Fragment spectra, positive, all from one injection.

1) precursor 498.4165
major (33-100%): m/z 481.390 [C29H53O5+ loss of NH3] 263.237 [C18H31O+] 151.112 [C10H15O+] 133.101 [C10H13+] 109.101 [C8H13+] 95.086 [C7H11+] 81.070 [C6H9+]
moderate (8-33%): m/z 299.257 [C18H35O3+] 281.248 [C18H33O2+] 245.227 [C18H29+] 175.148 [C13H19+] 169.123 [C10H17O2+] 161.133 [C12H17+] 147.117 [C11H15+] 135.117 [C10H15+] 127.112 [C8H15O+] 123.117 [C9H15+] 121.101 [C9H13+] 119.086 [C9H11+] 111.117 [C8H15+] 107.086 [C8H11+] 105.070 [C8H9+] 97.101 [C7H13+] 93.070 [C7H9+] 91.054 [C7H7+] 89.060 85.101 [C6H13+] 83.086 [C6H11+]
C29H56NO5+; most likely C29H52O5 as [M+NH4]+. No structure assigned. RT = 720 s

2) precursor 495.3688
major (33-100%): m/z 477.358 [C29H49O5+ loss of H2O] 445.330 [C28H45O4+ loss of CH6O2] 399.325 [C27H43O2+ loss of C2H8O4] 363.289 [C23H39O3+] 303.269 [C21H35O+]
moderate (8-33%): m/z 495.366 [precursor] 427.321 [C28H43O3+ loss of CH8O3] 417.337 [C27H45O3+ loss of C2H6O3] 413.304 [C27H41O3+ loss of C2H10O3] 403.321 [C26H43O3+ loss of C3H8O3] 395.293 [C27H39O2+] 385.310 [C26H41O2+] 367.299 [C26H39O+] 361.274 [C23H37O3+] 325.289 285.258 [C21H33+] 259.243 [C19H31+] 173.132 [C13H17+] 159.117 [C12H15+] 157.086 [C8H13O3+] 147.117 [C11H15+] 145.101 [C11H13+] 133.101 [C10H13+] 123.117 [C9H15+] 109.102 [C8H13+] 107.086 [C8H11+] 95.086 [C7H11+] 81.070 [C6H9+]
C29H51O6+; most likely C29H50O6 as [M+H]+. No structure assigned. RT = 715 s

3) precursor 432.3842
major (33-100%): m/z 168.138 [C10H18NO+] 151.112 [C10H15O+] 133.101 [C10H13+] 107.086 [C8H11+] 98.096 [C6H12N+] 93.070 [C7H9+]
moderate (8-33%): m/z 362.342 [C24H44NO+ loss of C4H6O] 282.279 [C18H36NO+] 169.122 [C10H17O2+] 150.128 [C10H16N+] 125.096 [C8H13O+] 110.097 [C7H12N+] 109.101 [C8H13+] 81.070 [C6H9+]
minor (0-8%): m/z 432.383 [precursor] 265.253 [C18H33O+] 247.242 [C18H31+] 155.107 [C9H15O2+] 135.117 [C10H15+] 123.117 [C9H15+] 121.101 [C9H13+] 105.070 [C8H9+] 97.101 [C7H13+] 95.086 [C7H11+] 95.049 91.054 [C7H7+] 83.086 [C6H11+] 79.054 [C6H7+]
C28H50NO2+; most likely C28H49NO2 as [M+H]+. No structure assigned. RT = 707 s

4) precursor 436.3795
major (33-100%): m/z 172.133 [C9H18NO2+] 140.107 [C8H14NO+]
moderate (8-33%): m/z 97.101 [C7H13+] 95.086 [C7H11+] 85.101 [C6H13+]
minor (0-8%): m/z 419.372 363.312 285.279 227.237 175.133 169.196 154.123 149.023 123.081 122.096 117.091 112.112 111.117 109.101 105.070 99.117 93.070 89.060 83.086 81.070
C27H50NO3+; most likely C27H49NO3 as [M+H]+. No structure assigned. RT = 713 s

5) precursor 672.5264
major (33-100%): m/z 133.086 [C6H13O3+] 89.060 [C4H9O2+]
moderate (8-33%): m/z 177.112 [C8H17O4+] 117.091 [C6H13O2+] 87.044 [C4H7O2+] 85.101 [C6H13+]
minor (0-8%): m/z 672.522 [precursor] 655.498 [C34H71O11+ loss of NH3] 459.280 329.305 285.278 [C18H37O2+] 241.252 239.149 221.139 197.226 175.097 161.117 159.057 131.070 125.132 115.076 111.117 107.070 105.070 99.117 97.101 [C7H13+] 83.086 [C6H11+] 81.070
C34H74NO11+; most likely C34H70O11 as [M+NH4]+. No structure assigned. Class: Organooxygen compounds. RT = 679 s.
Structure candidates for C34H70O11 [M+NH4]+, most likely first: CCCCCCCCCCCCCCOCCOCCOCCOCCOCCOCCOCCOCCOCCOCCO (0.50) | none of these (0.50)

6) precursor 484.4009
major (33-100%): m/z 313.274 [C19H37O3+] 119.086 [C9H11+]
moderate (8-33%): m/z 349.295 [C19H41O5+] 91.054 [C7H7+] 85.101 [C6H13+]
minor (0-8%): m/z 243.232 221.112 207.097 199.206 191.128 173.118 172.134 163.112 161.132 151.097 141.164 137.133 133.101 133.086 123.117 111.117 109.101 99.117 97.101 95.086 [C7H11+] 89.060 83.086 81.070
The ion is C28H54NO5+. Class: Benzene and substituted derivatives. RT = 711 s

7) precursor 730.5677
major (33-100%): m/z 173.154 [C10H21O2+] 117.091 [C6H13O2+] 115.112 [C7H15O+]
moderate (8-33%): m/z 231.196 [C13H27O3+] 175.133 [C9H19O3+] 101.096 [C6H13O+]
minor (0-8%): m/z 730.563 [precursor] 683.243 447.347 233.175 159.138 157.123 135.117 133.086 117.055 115.076 99.080 97.101 [C7H13+] 89.060 [C4H9O2+] 87.044 85.102 81.070
C37H80NO12+; most likely C37H76O12 as [M+NH4]+. No structure assigned. Class: Organooxygen compounds. RT = 667 s.
Structure candidates for C37H76O12 [M+NH4]+, most likely first: CCCCOCC(C)OCC(C)OCC(C)OCC(C)OCC(C)OCC(C)OCC(C)OCC(C)OCC(C)OCC(C)OCC(C)O (0.38) | CCCCOC(C)COC(C)COC(C)COC(C)COC(C)COC(C)COC(C)COC(C)COC(C)COC(C)COC(C)CO (0.13) | CCCCOCCCOCCCOCCCOCCCOCCCOCCCOCCCOCCCOCCCOCCCOCCCO (0.03) | none of these (0.46)

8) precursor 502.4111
major (33-100%): m/z 313.274 [C19H37O3+] 299.258 [C18H35O3+] 281.249 [C18H33O2+] 263.237 [C18H31O+] 245.226 [C18H29+] 109.101 [C8H13+] 97.101 [C7H13+] 95.086 [C7H11+] 83.086 [C6H11+] 81.070 [C6H9+]
moderate (8-33%): m/z 181.123 [C11H17O2+] 181.101 [C14H13+] 173.118 [C9H17O3+] 161.133 [C12H17+] 159.101 [C8H15O3+] 155.143 [C10H19O+] 149.133 [C11H17+] 147.117 [C11H15+] 141.127 [C9H17O+] 141.091 [C8H13O2+] 137.096 [C9H13O+] 135.117 [C10H15+] 133.101 [C10H13+] 123.117 [C9H15+] 121.102 [C9H13+] 111.117 [C8H15+] 107.086 [C8H11+] 85.101 [C6H13+]
The ion is C28H56NO6+. RT = 730 s

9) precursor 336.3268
major (33-100%): m/z 336.327 [precursor] 319.301 [C22H39O+ loss of NH3] 301.289 [C22H37+ loss of H2O + NH3] 135.117 [C10H15+] 123.117 [C9H15+] 121.101 [C9H13+] 109.101 [C8H13+] 97.101 [C7H13+] 95.086 [C7H11+] 83.086 [C6H11+] 81.070 [C6H9+]
moderate (8-33%): m/z 175.149 [C13H19+] 161.133 [C12H17+] 147.117 [C11H15+] 137.133 [C10H17+] 133.101 [C10H13+] 125.096 [C8H13O+] 119.086 [C9H11+] 111.117 [C8H15+] 107.085 [C8H11+] 105.070 [C8H9+] 100.076 [C5H10NO+] 97.065 [C6H9O+] 93.070 [C7H9+] 91.054 [C7H7+] 89.060 85.101 [C6H13+] 79.054 [C6H7+]
C22H42NO+; most likely C22H41NO as [M+H]+. No structure assigned. RT = 709 s

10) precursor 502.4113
major (33-100%): m/z 299.258 [C18H35O3+] 281.248 [C18H33O2+] 263.237 [C18H31O+] 245.227 [C18H29+] 181.122 [C11H17O2+] 173.117 [C9H17O3+] 109.101 [C8H13+] 97.101 [C7H13+] 95.086 [C7H11+] 83.086 [C6H11+] 81.070 [C6H9+]
moderate (8-33%): m/z 313.273 [C19H37O3+] 207.139 [C13H19O2+] 167.107 [C10H15O2+] 151.112 [C10H15O+] 149.133 [C11H17+] 147.117 [C11H15+] 135.117 [C10H15+] 133.101 [C10H13+] 125.132 [C9H17+] 123.117 [C9H15+] 123.080 [C8H11O+] 121.101 [C9H13+] 111.117 [C8H15+] 107.086 [C8H11+] 95.049 [C6H7O+] 89.060 85.101 [C6H13+]
Best ion formula, uncertain: C28H56NO6+. RT = 702 s

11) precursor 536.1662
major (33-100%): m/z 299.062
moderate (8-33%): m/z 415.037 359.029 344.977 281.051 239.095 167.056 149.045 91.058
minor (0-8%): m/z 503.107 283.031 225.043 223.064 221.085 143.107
Not annotated. RT = 732 s

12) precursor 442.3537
major (33-100%): m/z 243.232 [C15H31O2+] 103.076 [C5H11O2+] 101.060 [C5H9O2+] 91.054 [C7H7+] 89.060 85.101 [C6H13+]
moderate (8-33%): m/z 442.348 287.259 [C17H35O3+] 235.169 [C15H23O2+] 229.217 [C14H29O2+] 209.153 [C13H21O2+] 161.117 [C8H17O3+] 151.076 [C9H11O2+] 141.164 [C10H21+] 131.107 [C7H15O2+] 123.117 [C9H15+] 121.101 [C9H13+] 117.091 [C6H13O2+] 111.117 [C8H15+] 111.081 [C7H11O+] 109.101 [C8H13+] 99.117 [C7H15+] 95.086 [C7H11+] 93.070 [C7H9+] 87.081 [C5H11O+] 87.044 [C4H7O2+] 83.086 [C6H11+] 81.070 [C6H9+]
Best ion formula, uncertain: C25H48NO5+. RT = 691 s

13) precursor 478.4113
major (33-100%): m/z 201.149 [C11H21O3+] 171.138 [C10H19O2+] 85.101 [C6H13+]
moderate (8-33%): m/z 478.413 [precursor] 243.232 [C15H31O2+] 185.190 [C12H25O+] 141.164 [C10H21+] 103.075 [C5H11O2+] 99.117 [C7H15+] 87.081 [C5H11O+]
minor (0-8%): m/z 461.891 429.360 380.825 374.889 373.181 180.108 171.116 [C13H15+] 153.128 128.107 97.101 [C7H13+] 95.086 [C7H11+] 85.958 83.086 [C6H11+]
C26H56NO6+; most likely C26H52O6 as [M+NH4]+. No structure assigned. RT = 741 s

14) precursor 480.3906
major (33-100%): m/z 171.138 [C10H19O2+] 103.075 [C5H11O2+] 89.060 87.044 [C4H7O2+] 85.101 [C6H13+]
moderate (8-33%): m/z 365.317 243.232 [C15H31O2+] 203.128 [C10H19O4+] 185.190 [C12H25O+] 172.142 167.107 [C10H15O2+] 147.102 [C7H15O3+] 133.086 131.107 [C7H15O2+] 131.070 [C6H11O3+] 115.076 [C6H11O2+] 111.117 [C8H15+] 109.101 [C8H13+] 107.086 [C8H11+] 103.039 [C4H7O3+] 101.059 [C5H9O2+] 99.117 [C7H15+] 97.101 [C7H13+] 95.086 [C7H11+] 93.070 [C7H9+] 87.081 [C5H11O+] 83.086 [C6H11+] 81.070 [C6H9+]
C25H54NO7+; most likely C25H50O7 as [M+NH4]+. No structure assigned. RT = 685 s.
Structure candidates for C25H50O7 [M+NH4]+, most likely first: C=CCOCCOCCOCCOCCOCCOCCOCCCCCCCCCC (0.11) | none of these (0.89)

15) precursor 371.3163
major (33-100%): m/z 147.065 [C6H11O4+] 129.055 [C6H9O3+] 111.044 [C6H7O2+] 101.060 [C5H9O2+]
moderate (8-33%): m/z 83.049 [C5H7O+]
minor (0-8%): m/z 259.190 [C14H27O4+] 241.180 [C14H25O3+]
Di(2-ethylhexyl) adipate, C22H42O4, [M+H]+, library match (level 2). SMILES CCCCC(CC)COC(=O)CCCCC(=O)OCC(CC)CCCC. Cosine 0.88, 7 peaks. RT = 714 s

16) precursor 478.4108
major (33-100%): m/z 157.123 [C9H17O2+] 143.107 [C8H15O2+]
moderate (8-33%): m/z 171.138 [C10H19O2+] 89.060 85.101 [C6H13+]
minor (0-8%): m/z 349.296 243.232 229.216 191.128 185.190 153.091 141.164 139.112 133.086 131.107 117.091 115.075 113.096 [C7H13O+] 103.075 99.117 99.081 97.101 95.086 87.081 87.044 83.086 81.070 75.044
Best ion formula, uncertain: C26H56NO6+. RT = 716 s

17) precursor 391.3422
major (33-100%): m/z 89.060
moderate (8-33%): m/z 131.107 [C7H15O2+] 87.044 [C4H7O2+] 85.101 [C6H13+]
minor (0-8%): m/z 315.289 257.247 [C16H33O2+] 147.102 129.091 113.132 111.117 107.070 103.075 99.117 97.101 [C7H13+] 91.076 87.081 85.065 83.086
The ion is C22H47O5+. RT = 677 s

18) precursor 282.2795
major (33-100%): m/z 282.279 [precursor] 265.253 [C18H33O+ loss of NH3] 247.242 [C18H31+ loss of H2O + NH3] 97.101 [C7H13+] 83.086 [C6H11+]
moderate (8-33%): m/z 191.180 163.148 149.133 [C11H17+] 135.117 [C10H15+] 128.107 [C7H14NO+] 125.096 [C8H13O+] 123.117 [C9H15+] 121.101 [C9H13+] 114.091 [C6H12NO+] 111.117 [C8H15+] 111.080 [C7H11O+] 109.102 [C8H13+] 107.086 [C8H11+] 100.076 [C5H10NO+] 97.065 [C6H9O+] 95.086 [C7H11+] 93.070 [C7H9+] 85.101 [C6H13+] 81.070 [C6H9+]
minor (0-8%): m/z 181.159 [C12H21O+] 177.163 151.148 [C11H19+] 137.133 [C10H17+]
Lipid FA 18:1 amide (C18H35NO, [M+H]+), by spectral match. (fatty acid amide). RT = 677 s

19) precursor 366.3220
major (33-100%): m/z 103.075 [C5H11O2+] 85.101 [C6H13+]
moderate (8-33%): m/z 366.317 243.232 161.117 [C8H17O3+] 101.060 [C5H9O2+] 89.060 87.081 [C5H11O+] 87.044 [C4H7O2+]
minor (0-8%): m/z 349.296 [C19H41O5+ loss of NH3] 287.258 229.216 199.206 185.190 [C12H25O+] 179.128 177.113 147.102 141.164 [C10H21+] 133.086 131.107 117.091 [C6H13O2+] 99.117 [C7H15+] 97.101 83.086 [C6H11+]
C19H44NO5+; most likely C19H40O5 as [M+NH4]+. No structure assigned. RT = 668 s

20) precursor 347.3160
major (33-100%): m/z 89.060
moderate (8-33%): m/z 151.097 [C6H15O4+] 133.086 85.101 [C6H13+]
minor (0-8%): m/z 117.091 111.117 107.070 [C4H11O3+] 103.075 99.117 97.101 83.086
The ion is C20H43O4+. Class: Organooxygen compounds. RT = 683 s

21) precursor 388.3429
major (33-100%): m/z 147.065 [C6H11O4+] 129.055 [C6H9O3+] 111.044 [C6H7O2+] 101.060 [C5H9O2+]
minor (0-8%): m/z 259.191 [C14H27O4+] 241.180 83.049 [C5H7O+]
The ion is C22H46NO4+. Class: Fatty Acyls. RT = 715 s

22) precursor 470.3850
major (33-100%): m/z 119.086 [C9H11+]
moderate (8-33%): m/z 335.279 [C18H39O5+] 133.086 91.054 [C7H7+] 89.060
minor (0-8%): m/z 299.259 235.205 [C16H27O+] 229.216 217.195 [C16H25+] 207.096 195.123 [C8H19O5+] 177.112 161.132 151.112 151.097 135.117 133.101 [C10H13+] 127.112 123.117 121.101 109.101 [C8H13+] 107.086 [C8H11+] 105.034 [C7H5O+] 97.101 95.086 [C7H11+] 93.070 85.101 [C6H13+] 81.070 [C6H9+]
Best ion formula, uncertain: C27H52NO5+. RT = 695 s

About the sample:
Source given for the study: environmental samples
Instrument: Q Exactive
Preparation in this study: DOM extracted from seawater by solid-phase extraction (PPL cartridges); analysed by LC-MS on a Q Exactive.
Method: Q Exactive LC-MS
Material: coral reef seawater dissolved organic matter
Extract: solid-phase extraction (PPL)
Setting: coral reef
Project: DOM - Curacao Coral Reef
Tags: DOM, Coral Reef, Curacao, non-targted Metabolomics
